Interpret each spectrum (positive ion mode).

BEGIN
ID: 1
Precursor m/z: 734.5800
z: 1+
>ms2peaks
87.0434 <8> [C4H7O2+] 99.0810 <11> [C6H11O+] 108.0866 <26> 115.0764 <15> [C6H11O2+] 117.0907 <26> [C6H13O2+] 137.1066 <9>
157.1229 <6> [C9H17O2+] 166.1263 <7> 175.1334 <18> [C9H19O3+] 195.1493 <6> 204.1564 <6> 233.1747 <10> [C12H25O4+]
264.2711 <10> [C18H34N+] 265.2581 <6> 270.2780 <5> 282.2808 <23> [C18H36NO+] 300.2931 <8> 536.5059 <9> [C34H66NO3+]
554.5165 <44> [C34H68NO4+] 555.5176 <16> 572.5253 <100> [C34H70NO5+] 573.5302 <37>
END
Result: Likely formula C40H79NO10 ([M+H]+, ion C40H80NO10+). Confidence 0.95. Retention time: 8.3 min.

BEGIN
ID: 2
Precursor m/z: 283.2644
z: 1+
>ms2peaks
81.0699 <63> [C6H9+] 83.0860 <75> [C6H11+] 85.1021 <54> [C6H13+] 93.0700 <22> [C7H9+] 95.0863 <60> [C7H11+] 97.0646 <36> [C6H9O+]
97.1004 <50> 107.0853 <51> [C8H11+] 111.1171 <39> [C8H15+] 121.1022 <31> [C9H13+] 123.1168 <31> [C9H15+] 135.1174 <66> [C10H15+]
139.1117 <39> [C9H15O+] 149.1329 <66> [C11H17+] 163.1498 <54> 181.1563 <35> 191.1804 <43> 195.1760 <29> [C13H23O+ (loss of C5H12O)]
247.2426 <100> [C18H31+ (loss of 2 H2O)] 248.2454 <22> 265.2542 <33> [C18H33O+ (loss of H2O)] 279.9079 <24>
END
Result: Composition C18H35O2+; not identified further. Confidence 1.00. Retention time: 7.4 min.

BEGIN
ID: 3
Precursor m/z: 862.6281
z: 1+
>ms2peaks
252.2710 <11> 264.2695 <100> [C18H34N+] 265.2719 <25> 282.2777 <20> 502.4932 <5> 503.5093 <6>
520.5120 <83> [C34H66NO2+] 521.5161 <35> 522.5151 <4> 844.6166 <30> [C46H86NO12+ (loss of H2O)] 845.6147 <23> 846.6232 <7>
END
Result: Hex2Cer 18:1;O2/16:0, C46H87NO13, [M+H]+ (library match). (dihexosylceramide). Retention time: 8.4 min.

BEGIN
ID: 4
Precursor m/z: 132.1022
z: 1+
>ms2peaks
86.0963 <100> [C5H12N+ (loss of CH2O2)] 87.1012 <7> 88.0055 <7> 92.8994 <7> 98.0079 <12> 105.0182 <4>
115.9664 <8> 119.9754 <5> 132.1035 <35> [C6H14NO2+ precursor]
END
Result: Likely formula C6H13NO2 ([M+H]+, ion C6H14NO2+). Likely class: Carboxylic acids and derivatives. Confidence 0.99. Retention time: 7.2 min.
Structure candidates for C6H13NO2 [M+H]+, most likely first: Leucine, CC(C)CC(N)C(=O)O, p=0.26; Isoleucine, CCC(C)C(N)C(=O)O, p=0.07; other, p=0.67

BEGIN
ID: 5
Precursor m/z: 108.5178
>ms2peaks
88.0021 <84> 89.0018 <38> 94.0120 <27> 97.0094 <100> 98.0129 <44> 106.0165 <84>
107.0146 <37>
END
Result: Unassigned. Retention time: 8.0 min.

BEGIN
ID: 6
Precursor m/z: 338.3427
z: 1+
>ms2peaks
81.0702 <9> [C6H9+] 83.0849 <13> [C6H11+] 85.1021 <6> [C6H13+] 95.0861 <11> [C7H11+] 97.1018 <22> [C7H13+] 100.0748 <10>
109.1000 <9> 111.0795 <7> 111.1166 <8> [C8H15+] 114.0908 <7> [C6H12NO+] 121.1019 <12> [C9H13+] 125.0960 <8> [C8H13O+]
128.1084 <10> 135.1201 <8> 137.1356 <6> 139.1114 <6> [C9H15O+] 184.1727 <10> 198.1874 <5>
226.2149 <7> 303.3062 <19> [C22H39+ (loss of H2O + NH3)] 321.3152 <26> [C22H41O+ (loss of NH3)] 338.3433 <100> [C22H44NO+ precursor]
END
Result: Likely formula C22H43NO ([M+H]+, ion C22H44NO+). Likely class: Fatty Acyls. Confidence 0.96. Retention time: 8.1 min.

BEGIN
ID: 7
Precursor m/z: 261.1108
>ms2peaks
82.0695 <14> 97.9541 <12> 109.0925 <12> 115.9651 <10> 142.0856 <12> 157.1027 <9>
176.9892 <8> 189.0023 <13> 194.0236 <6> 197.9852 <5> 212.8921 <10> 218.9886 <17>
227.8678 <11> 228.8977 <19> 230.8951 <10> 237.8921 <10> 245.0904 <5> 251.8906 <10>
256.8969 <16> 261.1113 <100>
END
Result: Unassigned. Retention time: 7.7 min.

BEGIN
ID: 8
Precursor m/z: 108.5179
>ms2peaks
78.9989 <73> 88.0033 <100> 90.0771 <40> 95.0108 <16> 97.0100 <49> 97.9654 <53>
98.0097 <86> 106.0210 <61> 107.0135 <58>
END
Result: No annotation. Retention time: 7.5 min.

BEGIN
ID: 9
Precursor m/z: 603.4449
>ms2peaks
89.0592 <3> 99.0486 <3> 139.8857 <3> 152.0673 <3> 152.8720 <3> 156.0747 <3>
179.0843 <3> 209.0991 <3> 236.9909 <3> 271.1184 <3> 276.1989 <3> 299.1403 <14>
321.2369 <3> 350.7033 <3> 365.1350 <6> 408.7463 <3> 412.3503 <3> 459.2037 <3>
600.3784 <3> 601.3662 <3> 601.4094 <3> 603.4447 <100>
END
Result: Unassigned. Retention time: 6.6 min.

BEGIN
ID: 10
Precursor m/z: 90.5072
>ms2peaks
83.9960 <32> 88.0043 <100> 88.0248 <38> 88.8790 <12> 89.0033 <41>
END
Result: No annotation. Retention time: 7.5 min.

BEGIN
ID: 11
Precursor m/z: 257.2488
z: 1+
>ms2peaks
83.0485 <9> [C5H7O+] 83.0853 <14> [C6H11+] 85.1016 <20> [C6H13+] 86.1036 <5> 89.0597 <31> 95.0865 <11> [C7H11+]
97.0648 <11> [C6H9O+] 97.0999 <9> 101.0641 <10> 103.0750 <18> [C5H11O2+] 109.0987 <6> 111.0791 <5>
115.0764 <10> [C6H11O2+] 121.1021 <8> [C9H13+] 153.1255 <10> 171.1382 <5> [C10H19O2+ (loss of C6H14)] 173.1536 <8> [C10H21O2+ (loss of C6H12)] 177.1496 <5>
187.1722 <5> 219.2050 <6> 251.9117 <8> 257.2496 <100> [C16H33O2+ precursor]
END
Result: Composition C16H33O2+; not identified further. Likely class: Fatty Acyls. Confidence 1.00. Retention time: 7.2 min.
Structure candidates for C16H32O2 [M+H]+, most likely first: Methyl pentadecanoate, CCCCCCCCCCCCCCC(=O)OC, p=0.25; Palmitic acid, CCCCCCCCCCCCCCCC(=O)O, p=0.09; Ethyl myristate, CCCCCCCCCCCCCC(=O)OCC, p=0.04; other, p=0.62

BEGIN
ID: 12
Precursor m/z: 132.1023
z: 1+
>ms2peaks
86.0963 <100> [C5H12N+ (loss of CH2O2)] 88.0046 <12> 115.9641 <9> 132.1025 <32> [C6H14NO2+ precursor]
END
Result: Likely formula C6H13NO2 ([M+H]+, ion C6H14NO2+). Likely class: Carboxylic acids and derivatives. Confidence 0.97. Retention time: 8.3 min.
Structure candidates for C6H13NO2 [M+H]+, most likely first: Leucine, CC(C)CC(N)C(=O)O, p=0.13; Isoleucine, CCC(C)C(N)C(=O)O, p=0.06; Norleucine, CCCCC(N)C(=O)O, p=0.04; other, p=0.77

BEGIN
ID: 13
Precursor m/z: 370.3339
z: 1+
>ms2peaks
77.0061 <11> 86.0967 <100> [C5H12N+] 95.0843 <16> 100.9530 <9> 113.0259 <5> 119.0547 <8>
129.0569 <5> 131.0791 <8> 132.1030 <81> [C6H14NO2+] 133.0996 <8> 134.0962 <5> [C9H12N+] 187.1483 <5> [C14H19+]
209.0756 <5> 219.8639 <5> 223.0066 <6> 267.0006 <5> 325.3344 <6> 331.3014 <12>
334.8148 <5> 349.2252 <5> 352.3271 <5> 353.2791 <5>
END
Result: Composition C22H44NO3+; not identified further. Confidence 1.00. Retention time: 7.2 min.

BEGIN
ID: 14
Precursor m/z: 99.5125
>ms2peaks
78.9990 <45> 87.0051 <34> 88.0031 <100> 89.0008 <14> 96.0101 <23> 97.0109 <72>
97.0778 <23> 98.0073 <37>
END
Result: No confident match or formula. Retention time: 6.4 min.

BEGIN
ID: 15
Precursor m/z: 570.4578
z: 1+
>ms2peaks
85.1020 <17> [C6H13+] 89.0597 <85> [C4H9O2+] 99.1164 <11> [C7H15+] 113.1335 <11> [C8H17+] 127.1486 <9> [C9H19+] 133.0866 <100> [C6H13O3+]
134.0899 <5> 177.1131 <39> [C8H17O4+] 183.2111 <19> [C13H27+] 195.1237 <5> [C8H19O5+] 221.1393 <15> [C10H21O5+] 271.2657 <10> [C17H35O2+]
272.2680 <6> 283.1804 <5> 315.2882 <11> 327.2018 <7> [C14H31O8+] 371.2292 <46> [C16H35O9+] 372.2355 <8>
553.4318 <55> [C29H61O9+ (loss of NH3)] 554.4341 <19> 555.4364 <5> 570.4587 <23> [C29H64NO9+ precursor]
END
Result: Likely formula C29H60O9 ([M+NH4]+, ion C29H64NO9+). Likely class: Organooxygen compounds. Confidence 0.95. Retention time: 6.2 min.
Structure candidates for C29H60O9 [M+NH4]+, most likely first: CCCCCCCCCCCCCOCCOCCOCCOCCOCCOCCOCCOCCO, p=0.33; CC(C)CCCCCCCCCCOCCOCCOCCOCCOCCOCCOCCOCCO, p=0.07; other, p=0.60

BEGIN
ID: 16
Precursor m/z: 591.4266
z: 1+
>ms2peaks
81.0698 <4> [C6H9+] 411.3641 <100> [C29H47O+] 412.3671 <42> 413.3706 <8> 429.3751 <10> [C29H49O2+] 589.4282 <35>
END
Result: Likely formula C35H58O7 ([M+H]+, ion C35H59O7+). Confidence 0.93. Retention time: 6.7 min.
Structure candidates for C35H58O7 [M+H]+, most likely first: CCC(CCC(C)C1CCC2C3C(=O)C=C4CC(OC5OC(CO)C(O)C(O)C5O)CCC4(C)C3CCC12C)C(C)C, p=0.47; other, p=0.53

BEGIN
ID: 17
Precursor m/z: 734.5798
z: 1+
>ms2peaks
87.0428 <6> 99.0802 <13> [C6H11O+] 108.0866 <55> 115.0765 <12> [C6H11O2+] 117.0914 <36> [C6H13O2+] 137.1077 <23>
166.1294 <22> 175.1340 <19> [C9H19O3+] 195.1519 <9> 233.1749 <11> [C12H25O4+] 264.2715 <16> 282.2812 <29> [C18H36NO+]
300.2925 <10> [C18H38NO2+] 536.5030 <10> [C34H66NO3+] 554.5182 <46> [C34H68NO4+] 555.5190 <14> 556.5264 <5> 572.5280 <100> [C34H70NO5+]
573.5291 <38> 574.5326 <7>
END
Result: Likely formula C40H79NO10 ([M+H]+, ion C40H80NO10+). Confidence 0.95. Retention time: 8.3 min.

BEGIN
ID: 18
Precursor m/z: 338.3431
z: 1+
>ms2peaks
81.0697 <8> [C6H9+] 83.0846 <18> 93.0706 <7> [C7H9+] 97.0649 <14> [C6H9O+] 97.1013 <18> [C7H13+] 100.0759 <9> [C5H10NO+]
109.1011 <11> [C8H13+] 111.1178 <6> [C8H15+] 114.0927 <11> 123.1175 <7> [C9H15+] 125.1328 <6> [C9H17+] 128.1083 <8> [C7H14NO+]
135.1177 <13> [C10H15+] 142.1229 <8> [C8H16NO+] 149.1332 <8> [C11H17+] 163.1492 <9> [C12H19+] 170.1558 <6> 303.3059 <25> [C22H39+ (loss of H2O + NH3)]
304.3083 <7> 321.3175 <28> [C22H41O+ (loss of NH3)] 322.3236 <8> 338.3432 <100> [C22H44NO+ precursor]
END
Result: Likely formula C22H43NO ([M+H]+, ion C22H44NO+). Likely class: Fatty Acyls. Confidence 0.96. Retention time: 8.1 min.

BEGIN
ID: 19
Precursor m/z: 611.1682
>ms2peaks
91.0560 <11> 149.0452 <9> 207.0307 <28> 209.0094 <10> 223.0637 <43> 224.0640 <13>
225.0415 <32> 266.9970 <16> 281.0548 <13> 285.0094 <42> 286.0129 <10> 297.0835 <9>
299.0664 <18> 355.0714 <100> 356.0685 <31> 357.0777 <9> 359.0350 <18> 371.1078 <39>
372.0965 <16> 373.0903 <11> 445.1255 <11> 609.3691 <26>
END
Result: No annotation. Retention time: 7.9 min.

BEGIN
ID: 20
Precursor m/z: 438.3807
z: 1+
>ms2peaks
85.1016 <14> [C6H13+] 89.0594 <43> 113.1321 <5> [C8H17+] 127.1478 <5> [C9H19+] 133.0865 <59> 151.0992 <6>
177.1133 <12> 183.2123 <5> [C13H27+] 195.1234 <9> [C8H19O5+] 239.1508 <100> [C10H23O6+] 240.1548 <10> 421.3556 <33> [C23H49O6+ (loss of NH3)]
END
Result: Likely formula C23H48O6 ([M+NH4]+, ion C23H52NO6+). Likely class: Organooxygen compounds. Confidence 0.98. Retention time: 6.3 min.
Structure candidates for C23H48O6 [M+NH4]+, most likely first: 2-[2-[2-[2-(2-tridecoxyethoxy)ethoxy]ethoxy]ethoxy]ethanol, CCCCCCCCCCCCCOCCOCCOCCOCCOCCO, p=0.30; other, p=0.70

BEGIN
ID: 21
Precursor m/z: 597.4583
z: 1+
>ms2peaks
85.1001 <19> 87.0424 <5> 89.0599 <100> [C4H9O2+] 90.0622 <8> 99.1159 <13> 113.1324 <10> [C8H17+]
117.0917 <8> [C6H13O2+] 127.1477 <10> [C9H19+] 133.0868 <86> [C6H13O3+] 134.0891 <8> 177.1134 <40> [C8H17O4+] 183.2112 <17> [C13H27+]
221.1369 <10> 227.2396 <4> 283.1802 <5> 315.2929 <6> 384.2480 <5> 415.2528 <16> [C18H39O10+]
597.4570 <8> [C31H65O10+ precursor]
END
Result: Likely formula C31H64O10 ([M+H]+, ion C31H65O10+). Likely class: Organooxygen compounds. Confidence 0.98. Retention time: 6.2 min.
Structure candidates for C31H64O10 [M+H]+, most likely first: CCCCCCCCCCCCCOCCOCCOCCOCCOCCOCCOCCOCCOCCO, p=0.26; CC(C)CCCCCCCCCCOCCOCCOCCOCCOCCOCCOCCOCCOCCO, p=0.04; CCCCCCCCCCC(C)COCCOCCOCCOCCOCCOCCOCCOCCOCCO, p=0.03; other, p=0.67

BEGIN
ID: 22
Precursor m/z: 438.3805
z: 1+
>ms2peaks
85.1013 <9> [C6H13+] 89.0594 <57> 99.1176 <9> [C7H15+] 113.1315 <7> 133.0869 <67> 134.0890 <5>
151.0970 <14> [C6H15O4+] 177.1135 <25> 183.2097 <5> 195.1236 <13> [C8H19O5+] 221.1413 <5> 239.1511 <100> [C10H23O6+]
240.1540 <11> 421.3546 <21> [C23H49O6+ (loss of NH3)] 422.3542 <8>
END
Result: Likely formula C23H48O6 ([M+NH4]+, ion C23H52NO6+). Likely class: Organooxygen compounds. Confidence 0.98. Retention time: 6.3 min.
Structure candidates for C23H48O6 [M+NH4]+, most likely first: 2-[2-[2-[2-(2-tridecoxyethoxy)ethoxy]ethoxy]ethoxy]ethanol, CCCCCCCCCCCCCOCCOCCOCCOCCOCCO, p=0.30; other, p=0.70

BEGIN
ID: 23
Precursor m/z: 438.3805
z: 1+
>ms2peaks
85.0998 <15> 89.0593 <66> 99.1183 <7> 107.0707 <4> [C4H11O3+] 113.1340 <10> 127.1464 <7>
133.0860 <65> 134.0898 <6> 151.0983 <9> 152.9949 <5> 177.1136 <19> 180.9921 <11>
183.2117 <5> [C13H27+] 195.1232 <8> [C8H19O5+] 221.1405 <6> 237.0565 <4> 239.1499 <100> [C10H23O6+] 240.1539 <4>
271.2630 <6> 377.3286 <6> [C21H45O5+ (loss of C2H7NO)] 421.3555 <51> [C23H49O6+ (loss of NH3)] 422.3562 <14>
END
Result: Likely formula C23H48O6 ([M+NH4]+, ion C23H52NO6+). Likely class: Organooxygen compounds. Confidence 0.98. Retention time: 6.2 min.
Structure candidates for C23H48O6 [M+NH4]+, most likely first: 2-[2-[2-[2-(2-tridecoxyethoxy)ethoxy]ethoxy]ethoxy]ethanol, CCCCCCCCCCCCCOCCOCCOCCOCCOCCO, p=0.30; other, p=0.70

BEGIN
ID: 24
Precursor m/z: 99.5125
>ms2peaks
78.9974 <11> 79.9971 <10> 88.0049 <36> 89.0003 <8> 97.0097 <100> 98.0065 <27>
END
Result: No confident match or formula. Retention time: 7.0 min.

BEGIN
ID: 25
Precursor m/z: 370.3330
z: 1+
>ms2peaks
77.0041 <5> 86.0963 <67> [C5H12N+] 87.1060 <4> 121.0663 <5> 125.1355 <5> 126.1048 <5>
132.1026 <100> [C6H14NO2+] 133.1075 <6> 142.0503 <5> 180.1384 <4> [C11H18NO+] 239.2441 <5> 331.3137 <18>
349.3193 <6>
END
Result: Composition C22H44NO3+; not identified further. Confidence 1.00. Retention time: 7.2 min.

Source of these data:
Species: Homo sapiens
Acquired on: maXis
Study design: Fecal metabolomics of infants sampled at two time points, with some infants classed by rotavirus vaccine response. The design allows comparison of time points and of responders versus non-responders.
Extract: ethanol extraction
Recent antibiotic use: Never
Material: stool
Clinical group: rotavirus vaccine responder
Study: CMI - UVA Fecal Metabolomics 10.11.2018
MassIVE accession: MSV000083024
